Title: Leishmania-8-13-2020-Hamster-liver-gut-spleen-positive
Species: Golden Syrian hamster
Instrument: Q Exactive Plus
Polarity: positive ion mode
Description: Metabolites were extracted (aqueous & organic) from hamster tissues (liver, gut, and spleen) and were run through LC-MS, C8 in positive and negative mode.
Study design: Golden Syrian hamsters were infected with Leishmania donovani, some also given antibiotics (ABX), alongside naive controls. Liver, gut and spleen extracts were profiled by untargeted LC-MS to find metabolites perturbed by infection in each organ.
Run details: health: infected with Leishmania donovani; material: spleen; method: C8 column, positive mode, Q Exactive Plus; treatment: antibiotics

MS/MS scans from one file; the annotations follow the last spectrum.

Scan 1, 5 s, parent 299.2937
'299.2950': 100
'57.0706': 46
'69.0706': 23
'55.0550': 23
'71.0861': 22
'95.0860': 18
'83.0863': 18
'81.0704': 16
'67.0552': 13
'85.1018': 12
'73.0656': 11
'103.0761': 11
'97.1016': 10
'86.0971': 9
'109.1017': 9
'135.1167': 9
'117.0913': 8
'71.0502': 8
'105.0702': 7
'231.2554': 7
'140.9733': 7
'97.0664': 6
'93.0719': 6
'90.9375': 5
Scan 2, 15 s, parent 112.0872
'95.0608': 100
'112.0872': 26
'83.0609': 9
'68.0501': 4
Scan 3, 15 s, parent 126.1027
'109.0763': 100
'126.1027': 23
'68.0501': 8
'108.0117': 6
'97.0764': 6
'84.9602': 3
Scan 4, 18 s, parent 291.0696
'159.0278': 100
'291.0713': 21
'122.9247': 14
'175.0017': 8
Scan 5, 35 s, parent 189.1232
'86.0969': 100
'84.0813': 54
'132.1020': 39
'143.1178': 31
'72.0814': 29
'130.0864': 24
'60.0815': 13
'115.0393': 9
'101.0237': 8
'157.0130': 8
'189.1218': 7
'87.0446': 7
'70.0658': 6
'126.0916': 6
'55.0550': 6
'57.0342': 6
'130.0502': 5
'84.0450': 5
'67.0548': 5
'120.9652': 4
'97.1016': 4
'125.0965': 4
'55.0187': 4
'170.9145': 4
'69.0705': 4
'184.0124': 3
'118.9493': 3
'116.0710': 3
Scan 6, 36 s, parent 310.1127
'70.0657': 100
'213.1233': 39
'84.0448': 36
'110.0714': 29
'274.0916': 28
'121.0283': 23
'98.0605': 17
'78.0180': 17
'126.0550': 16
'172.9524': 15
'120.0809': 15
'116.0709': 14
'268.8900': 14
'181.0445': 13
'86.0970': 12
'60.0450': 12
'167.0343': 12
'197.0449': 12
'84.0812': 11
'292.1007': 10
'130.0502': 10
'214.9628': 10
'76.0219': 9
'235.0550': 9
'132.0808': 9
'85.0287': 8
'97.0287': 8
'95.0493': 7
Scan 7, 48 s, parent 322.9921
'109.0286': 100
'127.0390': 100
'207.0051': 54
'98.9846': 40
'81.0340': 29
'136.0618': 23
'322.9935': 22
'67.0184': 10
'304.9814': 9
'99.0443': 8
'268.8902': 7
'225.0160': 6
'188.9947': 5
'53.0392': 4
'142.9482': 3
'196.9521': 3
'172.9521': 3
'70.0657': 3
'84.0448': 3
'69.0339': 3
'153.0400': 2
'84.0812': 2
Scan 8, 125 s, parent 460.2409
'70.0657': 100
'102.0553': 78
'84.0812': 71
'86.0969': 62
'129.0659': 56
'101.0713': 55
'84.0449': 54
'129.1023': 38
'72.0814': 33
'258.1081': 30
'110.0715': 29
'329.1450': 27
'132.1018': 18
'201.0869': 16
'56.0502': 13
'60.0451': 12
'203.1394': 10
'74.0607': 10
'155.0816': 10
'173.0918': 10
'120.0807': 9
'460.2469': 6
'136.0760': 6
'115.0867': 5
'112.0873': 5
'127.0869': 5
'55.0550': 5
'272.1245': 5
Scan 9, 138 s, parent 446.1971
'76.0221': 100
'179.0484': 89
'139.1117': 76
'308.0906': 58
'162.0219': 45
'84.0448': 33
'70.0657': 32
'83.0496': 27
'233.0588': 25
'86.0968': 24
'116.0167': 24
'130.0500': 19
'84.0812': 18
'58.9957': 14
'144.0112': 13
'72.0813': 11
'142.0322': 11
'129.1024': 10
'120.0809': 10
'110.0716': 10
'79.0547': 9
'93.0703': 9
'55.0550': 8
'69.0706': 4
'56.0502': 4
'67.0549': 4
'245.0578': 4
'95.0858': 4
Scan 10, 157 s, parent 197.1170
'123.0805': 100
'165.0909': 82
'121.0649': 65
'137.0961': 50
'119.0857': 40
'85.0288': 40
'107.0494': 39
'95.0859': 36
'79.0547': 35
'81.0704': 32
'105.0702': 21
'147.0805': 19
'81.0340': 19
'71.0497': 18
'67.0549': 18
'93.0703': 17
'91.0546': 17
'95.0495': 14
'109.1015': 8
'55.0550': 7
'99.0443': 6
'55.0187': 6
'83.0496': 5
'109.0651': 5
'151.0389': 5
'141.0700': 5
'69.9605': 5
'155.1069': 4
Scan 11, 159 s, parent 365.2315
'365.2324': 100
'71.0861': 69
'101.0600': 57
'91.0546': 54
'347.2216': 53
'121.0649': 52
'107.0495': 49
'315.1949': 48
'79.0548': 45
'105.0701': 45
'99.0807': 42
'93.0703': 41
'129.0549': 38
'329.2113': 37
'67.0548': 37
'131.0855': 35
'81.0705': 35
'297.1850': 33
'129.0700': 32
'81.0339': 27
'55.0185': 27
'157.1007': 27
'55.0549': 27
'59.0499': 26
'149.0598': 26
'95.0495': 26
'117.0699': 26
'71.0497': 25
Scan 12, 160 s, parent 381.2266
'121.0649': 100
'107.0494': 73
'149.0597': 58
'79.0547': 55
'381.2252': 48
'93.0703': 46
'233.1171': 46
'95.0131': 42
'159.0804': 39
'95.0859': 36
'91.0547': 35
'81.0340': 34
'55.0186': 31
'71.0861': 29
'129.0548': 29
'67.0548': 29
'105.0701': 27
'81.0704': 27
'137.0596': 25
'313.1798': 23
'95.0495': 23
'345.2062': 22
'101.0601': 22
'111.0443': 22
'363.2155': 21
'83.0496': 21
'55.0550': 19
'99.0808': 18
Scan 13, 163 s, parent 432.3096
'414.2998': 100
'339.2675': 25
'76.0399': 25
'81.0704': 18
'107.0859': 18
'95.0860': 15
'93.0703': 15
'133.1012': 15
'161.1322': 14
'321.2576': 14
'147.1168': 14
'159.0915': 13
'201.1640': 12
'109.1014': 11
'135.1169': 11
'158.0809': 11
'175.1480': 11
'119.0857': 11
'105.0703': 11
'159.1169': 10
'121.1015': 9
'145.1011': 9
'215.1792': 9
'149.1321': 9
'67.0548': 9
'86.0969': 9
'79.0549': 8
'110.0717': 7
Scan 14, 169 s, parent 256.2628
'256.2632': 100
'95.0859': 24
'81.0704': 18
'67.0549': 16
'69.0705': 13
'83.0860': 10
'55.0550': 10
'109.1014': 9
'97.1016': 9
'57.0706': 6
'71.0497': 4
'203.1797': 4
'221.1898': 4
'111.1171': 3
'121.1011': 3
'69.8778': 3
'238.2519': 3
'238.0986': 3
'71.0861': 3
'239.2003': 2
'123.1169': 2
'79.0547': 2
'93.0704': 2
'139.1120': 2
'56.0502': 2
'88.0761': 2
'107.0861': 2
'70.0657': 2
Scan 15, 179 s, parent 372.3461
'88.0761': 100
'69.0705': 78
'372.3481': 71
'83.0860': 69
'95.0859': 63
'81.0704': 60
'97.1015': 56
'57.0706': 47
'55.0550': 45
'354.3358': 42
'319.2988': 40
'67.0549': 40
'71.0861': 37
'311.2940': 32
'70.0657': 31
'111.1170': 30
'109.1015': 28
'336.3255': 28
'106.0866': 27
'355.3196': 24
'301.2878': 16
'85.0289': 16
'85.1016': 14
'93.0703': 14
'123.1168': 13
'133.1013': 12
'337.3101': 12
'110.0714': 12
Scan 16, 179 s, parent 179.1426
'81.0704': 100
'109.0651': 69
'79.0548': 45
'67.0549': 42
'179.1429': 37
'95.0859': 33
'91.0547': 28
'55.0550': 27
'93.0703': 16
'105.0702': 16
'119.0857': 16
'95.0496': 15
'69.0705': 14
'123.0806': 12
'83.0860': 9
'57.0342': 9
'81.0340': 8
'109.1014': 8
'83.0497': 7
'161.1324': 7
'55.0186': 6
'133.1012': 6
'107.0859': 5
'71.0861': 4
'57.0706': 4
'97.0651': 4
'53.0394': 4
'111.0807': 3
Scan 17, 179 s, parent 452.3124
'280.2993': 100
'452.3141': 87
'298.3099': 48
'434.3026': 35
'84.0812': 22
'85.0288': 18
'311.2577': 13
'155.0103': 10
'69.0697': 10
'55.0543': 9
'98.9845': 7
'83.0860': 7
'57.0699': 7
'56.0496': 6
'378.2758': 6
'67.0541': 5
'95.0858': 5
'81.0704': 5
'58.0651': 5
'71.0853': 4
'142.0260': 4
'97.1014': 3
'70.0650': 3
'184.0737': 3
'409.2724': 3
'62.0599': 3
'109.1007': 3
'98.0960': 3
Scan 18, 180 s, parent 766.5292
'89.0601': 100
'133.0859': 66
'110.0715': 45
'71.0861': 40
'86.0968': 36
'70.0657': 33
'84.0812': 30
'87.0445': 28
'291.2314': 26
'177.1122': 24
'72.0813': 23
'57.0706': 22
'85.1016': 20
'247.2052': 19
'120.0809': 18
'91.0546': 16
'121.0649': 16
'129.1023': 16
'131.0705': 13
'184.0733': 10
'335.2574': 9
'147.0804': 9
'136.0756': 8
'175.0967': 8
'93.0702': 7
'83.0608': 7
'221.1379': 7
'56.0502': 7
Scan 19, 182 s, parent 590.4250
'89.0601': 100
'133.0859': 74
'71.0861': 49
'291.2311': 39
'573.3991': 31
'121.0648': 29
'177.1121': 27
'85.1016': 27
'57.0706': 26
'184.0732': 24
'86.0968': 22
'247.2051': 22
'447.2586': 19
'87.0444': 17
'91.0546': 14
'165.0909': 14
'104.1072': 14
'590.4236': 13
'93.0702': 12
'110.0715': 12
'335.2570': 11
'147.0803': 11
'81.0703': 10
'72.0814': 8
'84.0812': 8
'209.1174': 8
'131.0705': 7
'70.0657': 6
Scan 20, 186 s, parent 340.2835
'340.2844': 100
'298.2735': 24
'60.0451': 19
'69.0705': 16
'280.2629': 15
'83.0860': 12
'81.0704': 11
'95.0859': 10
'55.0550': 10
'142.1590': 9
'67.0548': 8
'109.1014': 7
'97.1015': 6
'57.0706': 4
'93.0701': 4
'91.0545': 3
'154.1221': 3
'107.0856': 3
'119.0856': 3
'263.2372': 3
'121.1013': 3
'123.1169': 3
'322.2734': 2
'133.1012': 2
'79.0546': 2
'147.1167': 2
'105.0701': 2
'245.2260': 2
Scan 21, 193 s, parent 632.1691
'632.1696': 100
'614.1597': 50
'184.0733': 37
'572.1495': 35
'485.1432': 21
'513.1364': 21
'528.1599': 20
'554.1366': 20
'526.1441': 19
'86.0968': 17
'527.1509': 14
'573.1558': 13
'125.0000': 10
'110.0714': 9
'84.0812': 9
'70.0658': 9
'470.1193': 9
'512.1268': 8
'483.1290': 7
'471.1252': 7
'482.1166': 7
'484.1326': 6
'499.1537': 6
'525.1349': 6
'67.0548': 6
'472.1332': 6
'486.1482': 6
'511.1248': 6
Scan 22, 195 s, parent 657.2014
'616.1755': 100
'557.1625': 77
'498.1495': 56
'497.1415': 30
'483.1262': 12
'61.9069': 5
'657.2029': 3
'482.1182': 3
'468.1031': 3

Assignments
1 (299.2937): Level 4: C19H38O2 | [M+H]+.
Peak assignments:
  55.0550 = C4H7+
  57.0706 = C4H9+
  67.0552 = C5H7+
  69.0706 = C5H9+
  71.0502 = C4H7O+
  71.0861 = C5H11+
  73.0656 = C4H9O+
  81.0704 = C6H9+
  83.0863 = C6H11+
  85.1018 = C6H13+
  95.0860 = C7H11+
  97.1016 = C7H13+
  103.0761 = C5H11O2+
  109.1017 = C8H13+
  117.0913 = C6H13O2+
  135.1167 = C10H15+
  299.2950 = precursor
2 (112.0872): Histamine, NCCc1c[nH]cn1; C5H9N3, [M+H]+. No standard was run.
Structure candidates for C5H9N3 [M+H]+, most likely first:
  97% Histamine, NCCc1c[nH]cn1
  3% other
Peak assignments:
  83.0609 = C4H7N2+ loss of CH3N
  95.0608 = C5H7N2+ loss of NH3
  112.0872 = precursor
3 (126.1027): C6H12N3+; most likely C6H11N3 as [M+H]+. No structure assigned.
Peak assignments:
  68.0501 = C4H6N+ loss of C2H6N2
  97.0764 = C5H9N2+ loss of CH3N
  109.0763 = C6H9N2+ loss of NH3
  126.1027 = precursor
4 (291.0696): Inosine, O=c1nc[nH]c2c1ncn2C1OC(CO)C(O)C1O; C10H12N4O5, [M+Na]+. No standard was run.
Structure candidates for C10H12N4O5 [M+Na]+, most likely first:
  91% Inosine, O=c1nc[nH]c2c1ncn2C1OC(CO)C(O)C1O
  9% other
Peak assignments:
  159.0278 = C5H4N4NaO+
  291.0713 = precursor
5 (189.1232): [M+H]+ of C8H16N2O3. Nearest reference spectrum Gly-Ile, CCC(C)C(NC(=O)CN)C(=O)O; the fit is partial, so an isomer is as likely.
Peak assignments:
  55.0550 = C4H7+
  69.0705 = C5H9+
  70.0658 = C4H8N+
  72.0814 = C4H10N+
  84.0450 = C4H6NO+
  84.0813 = C5H10N+
  86.0969 = C5H12N+
  116.0710 = C5H10NO2+ loss of C3H7NO
  126.0916 = C7H12NO+ loss of CH5NO2
  130.0502 = C5H8NO3+ loss of C3H9N
  130.0864 = C6H12NO2+ loss of C2H5NO
  132.1020 = C6H14NO2+ loss of C2H3NO
  143.1178 = C7H15N2O+ loss of CH2O2
  189.1218 = precursor
6 (310.1127): C11H20NO9+; most likely C11H19NO9 as [M+H]+. No structure assigned.
Structure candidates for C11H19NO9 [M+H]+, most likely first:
  30% N-acetylneuraminate, CC(=O)NC1C(O)CC(O)(C(=O)O)OC1C(O)C(O)CO
  16% Aceneuramic acid, CC(=O)NC(C(O)CC(=O)C(=O)O)C(O)C(O)C(O)CO
  7% CC(=O)NC(C(O)C(O)CO)C1OC(O)(C(=O)O)CC1O
  5% 9-O-acetylneuraminic acid, CC(=O)OCC(O)C(O)C1OC(O)(C(=O)O)CC(O)C1N
  5% CC(=O)NC1C(O)CC(O)(OC=O)OC1C(O)C(O)CO
  37% other
Peak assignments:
  60.0450 = C2H6NO+
  70.0657 = C4H8N+
  78.0180 = CH4NO3+
  84.0448 = C4H6NO+
  84.0812 = C5H10N+
  85.0287 = C4H5O2+
  86.0970 = C5H12N+
  95.0493 = C6H7O+
  97.0287 = C5H5O2+
  98.0605 = C5H8NO+
  116.0709 = C5H10NO2+
  120.0809 = C8H10N+
  121.0283 = C7H5O2+
  126.0550 = C6H8NO2+
  130.0502 = C5H8NO3+
  132.0808 = C9H10N+
  167.0343 = C8H7O4+
  197.0449 = C9H9O5+
  274.0916 = C11H16NO7+ loss of 2 H2O
7 (322.9921): Level 3: related to the [M+H]+ ion of Inositol 3,4-bisphosphate, O=P(O)(O)OC1C(O)C(O)C(O)C(O)C1OP(=O)(O)O, with -H2O (-18.0106 Da). Ion formula C6H13O11P2+. The scaffold is a hypothesis.
Peak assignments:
  81.0340 = C5H5O+
  98.9846 = H4O4P+
  99.0443 = C5H7O2+
  109.0286 = C6H5O2+
  127.0390 = C6H7O3+
  225.0160 = C6H10O7P+ loss of H3PO4
  322.9935 = precursor
8 (460.2409): C19H34N5O8+; most likely C19H33N5O8 as [M+H]+. No structure assigned.
Peak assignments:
  55.0550 = C4H7+
  56.0502 = C3H6N+
  60.0451 = C2H6NO+
  70.0657 = C4H8N+
  72.0814 = C4H10N+
  74.0607 = C3H8NO+
  84.0449 = C4H6NO+
  84.0812 = C5H10N+
  86.0969 = C5H12N+
  101.0713 = C4H9N2O+
  102.0553 = C4H8NO2+
  110.0715 = C5H8N3+
  112.0873 = C5H10N3+
  115.0867 = C5H11N2O+
  120.0807 = C8H10N+
  127.0869 = C6H11N2O+
  129.0659 = C5H9N2O2+
  129.1023 = C6H13N2O+
  132.1018 = C6H14NO2+
  136.0760 = C8H10NO+
  155.0816 = C7H11N2O2+
  173.0918 = C7H13N2O3+
  201.0869 = C8H13N2O4+
  203.1394 = C9H19N2O3+
  258.1081 = C10H16N3O5+
  272.1245 = C11H18N3O5+
  329.1450 = C13H21N4O6+
  460.2469 = precursor
9 (446.1971): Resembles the [M+H]+ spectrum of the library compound (CC(C)=CCCC(C)=CCNC(CCC(=O)NC(CS)C(=O)NCC(=O)O)C(=O)O, m/z 444.2163); the precursor differs by +O -CH2. That gives C19H31N3O7S ([M+H]+). The link is tentative.
Peak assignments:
  58.9957 = C2H3S+
  67.0549 = C5H7+
  69.0706 = C5H9+
  76.0221 = C2H6NS+
  79.0547 = C6H7+
  83.0496 = C5H7O+
  84.0448 = C4H6NO+
  95.0858 = C7H11+
  116.0167 = C4H6NOS+
  130.0500 = C5H8NO3+
  139.1117 = C9H15O+
  142.0322 = C6H8NOS+
  144.0112 = C5H6NO2S+
  162.0219 = C5H8NO3S+
  179.0484 = C5H11N2O3S+
  308.0906 = C10H18N3O6S+
10 (197.1170): Level 3: related to the [M+H]+ ion of Methyl jasmonate, CCC=CCC1C(=O)CCC1CC(=O)OC, with -C2H4 (-28.0313 Da). So [M+H]+ of C11H16O3. The link is tentative.
Peak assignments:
  55.0187 = C3H3O+
  55.0550 = C4H7+
  67.0549 = C5H7+
  79.0547 = C6H7+
  81.0340 = C5H5O+
  81.0704 = C6H9+
  83.0496 = C5H7O+
  91.0546 = C7H7+
  93.0703 = C7H9+
  95.0495 = C6H7O+
  95.0859 = C7H11+
  105.0702 = C8H9+ loss of C3H8O3
  109.0651 = C7H9O+ loss of C4H8O2
  109.1015 = C8H13+ loss of C3H4O3
  119.0857 = C9H11+ loss of C2H6O3
  121.0649 = C8H9O+ loss of C3H8O2
  123.0805 = C8H11O+ loss of C3H6O2
  137.0961 = C9H13O+ loss of C2H4O2
  147.0805 = C10H11O+ loss of CH6O2
  165.0909 = C10H13O2+ loss of CH4O
11 (365.2315): Formula only (level 4): ion C21H33O5+; adduct uncertain.
Peak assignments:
  55.0185 = C3H3O+
  55.0549 = C4H7+
  59.0499 = C3H7O+
  67.0548 = C5H7+
  71.0497 = C4H7O+
  71.0861 = C5H11+
  79.0548 = C6H7+
  81.0339 = C5H5O+
  81.0705 = C6H9+
  91.0546 = C7H7+
  93.0703 = C7H9+
  95.0495 = C6H7O+
  99.0807 = C6H11O+
  101.0600 = C5H9O2+
  105.0701 = C8H9+
  107.0495 = C7H7O+
  117.0699 = C9H9+
  121.0649 = C8H9O+
  129.0549 = C6H9O3+
  129.0700 = C10H9+
  131.0855 = C10H11+
  149.0598 = C9H9O2+
  157.1007 = C12H13+
  297.1850 = C20H25O2+ loss of CH8O3
  315.1949 = C20H27O3+ loss of CH6O2
  329.2113 = C21H29O3+ loss of 2 H2O
  347.2216 = C21H31O4+ loss of H2O
  365.2324 = precursor
12 (381.2266): Ion formula C21H33O6+; adduct and structure open.
Peak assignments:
  55.0186 = C3H3O+
  55.0550 = C4H7+
  67.0548 = C5H7+
  71.0861 = C5H11+
  79.0547 = C6H7+
  81.0340 = C5H5O+
  81.0704 = C6H9+
  83.0496 = C5H7O+
  91.0547 = C7H7+
  93.0703 = C7H9+
  95.0131 = C5H3O2+
  95.0495 = C6H7O+
  95.0859 = C7H11+
  99.0808 = C6H11O+
  101.0601 = C5H9O2+
  105.0701 = C8H9+
  107.0494 = C7H7O+
  111.0443 = C6H7O2+
  121.0649 = C8H9O+
  129.0548 = C6H9O3+
  137.0596 = C8H9O2+
  149.0597 = C9H9O2+
  159.0804 = C11H11O+
  233.1171 = C14H17O3+
  313.1798 = C20H25O3+ loss of CH8O3
  345.2062 = C21H29O4+ loss of 2 H2O
  381.2252 = precursor
13 (432.3096): Ion formula C26H42NO4+; adduct and structure open.
Peak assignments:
  67.0548 = C5H7+
  76.0399 = C2H6NO2+
  79.0549 = C6H7+
  81.0704 = C6H9+
  86.0969 = C5H12N+
  93.0703 = C7H9+
  95.0860 = C7H11+
  105.0703 = C8H9+
  107.0859 = C8H11+
  109.1014 = C8H13+
  119.0857 = C9H11+
  121.1015 = C9H13+
  133.1012 = C10H13+
  135.1169 = C10H15+
  145.1011 = C11H13+
  147.1168 = C11H15+
  149.1321 = C11H17+
  158.0809 = C7H12NO3+
  159.1169 = C12H15+
  161.1322 = C12H17+
  175.1480 = C13H19+
  201.1640 = C15H21+
  215.1792 = C16H23+
  321.2576 = C24H33+
  339.2675 = C24H35O+ loss of C2H7NO3
  414.2998 = C26H40NO3+ loss of H2O
14 (256.2628): Ion formula C16H34NO+; adduct and structure open.
Peak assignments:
  55.0550 = C4H7+
  56.0502 = C3H6N+
  57.0706 = C4H9+
  67.0549 = C5H7+
  69.0705 = C5H9+
  70.0657 = C4H8N+
  71.0497 = C4H7O+
  71.0861 = C5H11+
  79.0547 = C6H7+
  81.0704 = C6H9+
  83.0860 = C6H11+
  88.0761 = C4H10NO+
  93.0704 = C7H9+
  95.0859 = C7H11+
  97.1016 = C7H13+
  107.0861 = C8H11+
  109.1014 = C8H13+
  111.1171 = C8H15+
  121.1011 = C9H13+
  123.1169 = C9H15+
  139.1120 = C9H15O+
  256.2632 = precursor
15 (372.3461): Ion formula C22H46NO3+; adduct and structure open.
Peak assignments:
  55.0550 = C4H7+
  57.0706 = C4H9+
  67.0549 = C5H7+
  69.0705 = C5H9+
  71.0861 = C5H11+
  81.0704 = C6H9+
  83.0860 = C6H11+
  85.0289 = C4H5O2+
  85.1016 = C6H13+
  93.0703 = C7H9+
  95.0859 = C7H11+
  97.1015 = C7H13+
  109.1015 = C8H13+
  111.1170 = C8H15+
  123.1168 = C9H15+
  133.1013 = C10H13+
  311.2940 = C20H39O2+ loss of C2H7NO
  319.2988 = C22H39O+ loss of 2 H2O + NH3
  336.3255 = C22H42NO+ loss of 2 H2O
  337.3101 = C22H41O2+ loss of H2O + NH3
  354.3358 = C22H44NO2+ loss of H2O
  372.3481 = precursor
16 (179.1426): Ion formula C12H19O+; adduct and structure open.
Peak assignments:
  55.0186 = C3H3O+
  55.0550 = C4H7+
  57.0342 = C3H5O+
  67.0549 = C5H7+
  69.0705 = C5H9+
  79.0548 = C6H7+
  81.0340 = C5H5O+ loss of C7H14
  81.0704 = C6H9+ loss of C6H10O
  83.0497 = C5H7O+ loss of C7H12
  83.0860 = C6H11+ loss of C6H8O
  91.0547 = C7H7+ loss of C5H12O
  93.0703 = C7H9+ loss of C5H10O
  95.0496 = C6H7O+ loss of C6H12
  95.0859 = C7H11+ loss of C5H8O
  105.0702 = C8H9+ loss of C4H10O
  107.0859 = C8H11+ loss of C4H8O
  109.0651 = C7H9O+ loss of C5H10
  109.1014 = C8H13+ loss of C4H6O
  119.0857 = C9H11+ loss of C3H8O
  123.0806 = C8H11O+ loss of C4H8
  133.1012 = C10H13+ loss of C2H6O
  161.1324 = C12H17+ loss of H2O
  179.1429 = precursor
17 (452.3124): Lipid LPE O-17:1 (C22H46NO6P, [M+H]+); chains and positions are not fixed.
Peak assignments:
  55.0543 = C4H7+
  56.0496 = C3H6N+
  57.0699 = C4H9+
  58.0651 = C3H8N+
  67.0541 = C5H7+
  69.0697 = C5H9+
  71.0853 = C5H11+
  81.0704 = C6H9+
  83.0860 = C6H11+
  84.0812 = C5H10N+
  85.0288 = C4H5O2+
  95.0858 = C7H11+
  98.9845 = H4O4P+
  155.0103 = C3H8O5P+
  280.2993 = C19H38N+
  298.3099 = C19H40NO+
  311.2577 = C19H35O3+
  434.3026 = C22H45NO5P+ loss of H2O
  452.3141 = precursor
18 (766.5292): Ion formula C39H76NO13+; adduct and structure open.
Peak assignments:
  57.0706 = C4H9+
  71.0861 = C5H11+
  85.1016 = C6H13+
  87.0445 = C4H7O2+
  89.0601 = C4H9O2+
  91.0546 = C7H7+
  93.0702 = C7H9+
  121.0649 = C8H9O+
  131.0705 = C6H11O3+
  133.0859 = C6H13O3+
  147.0804 = C10H11O+
  175.0967 = C8H15O4+
  177.1122 = C8H17O4+
  184.0733 = C9H12O4+•
  221.1379 = C10H21O5+
  247.2052 = C17H27O+
  291.2314 = C19H31O2+
  335.2574 = C21H35O3+
19 (590.4250): Ion formula C31H60NO9+; adduct and structure open.
Peak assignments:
  57.0706 = C4H9+
  71.0861 = C5H11+
  81.0703 = C6H9+
  85.1016 = C6H13+
  87.0444 = C4H7O2+
  91.0546 = C7H7+
  93.0702 = C7H9+
  121.0648 = C8H9O+
  131.0705 = C6H11O3+
  147.0803 = C10H11O+
  165.0909 = C10H13O2+
  184.0732 = C9H12O4+•
  209.1174 = C12H17O3+
  247.2051 = C17H27O+
  291.2311 = C19H31O2+
  447.2586 = C22H39O9+
  573.3991 = C31H57O9+ loss of NH3
  590.4236 = precursor
20 (340.2835): C20H38NO3+; most likely C20H37NO3 as [M+H]+. No structure assigned.
Peak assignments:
  55.0550 = C4H7+
  57.0706 = C4H9+
  60.0451 = C2H6NO+
  67.0548 = C5H7+
  69.0705 = C5H9+
  79.0546 = C6H7+
  81.0704 = C6H9+
  83.0860 = C6H11+
  91.0545 = C7H7+
  93.0701 = C7H9+
  95.0859 = C7H11+
  97.1015 = C7H13+
  105.0701 = C8H9+
  107.0856 = C8H11+
  109.1014 = C8H13+
  119.0856 = C9H11+
  121.1013 = C9H13+
  123.1169 = C9H15+
  133.1012 = C10H13+
  142.1590 = C9H20N+
  147.1167 = C11H15+
  154.1221 = C9H16NO+
  245.2260 = C18H29+ loss of C2H9NO3
  263.2372 = C18H31O+ loss of C2H7NO2
  280.2629 = C18H34NO+ loss of C2H4O2
  298.2735 = C18H36NO2+ loss of C2H2O
  322.2734 = C20H36NO2+ loss of H2O
  340.2844 = precursor
21 (632.1691): Ion C27H25F3N7O8+; neutral C27H24F3N7O8, RDBE 18; structure open.
Peak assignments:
  67.0548 = C5H7+
  70.0658 = C4H8N+
  84.0812 = C5H10N+
  86.0968 = C5H12N+
  110.0714 = C5H8N3+
  184.0733 = C4H11FN3O4+
  470.1193 = C21H15F3N7O3+
  572.1495 = C25H21F3N7O6+ loss of C2H4O2
  614.1597 = C27H23F3N7O7+ loss of H2O
  632.1696 = precursor
22 (657.2014): Unknown.
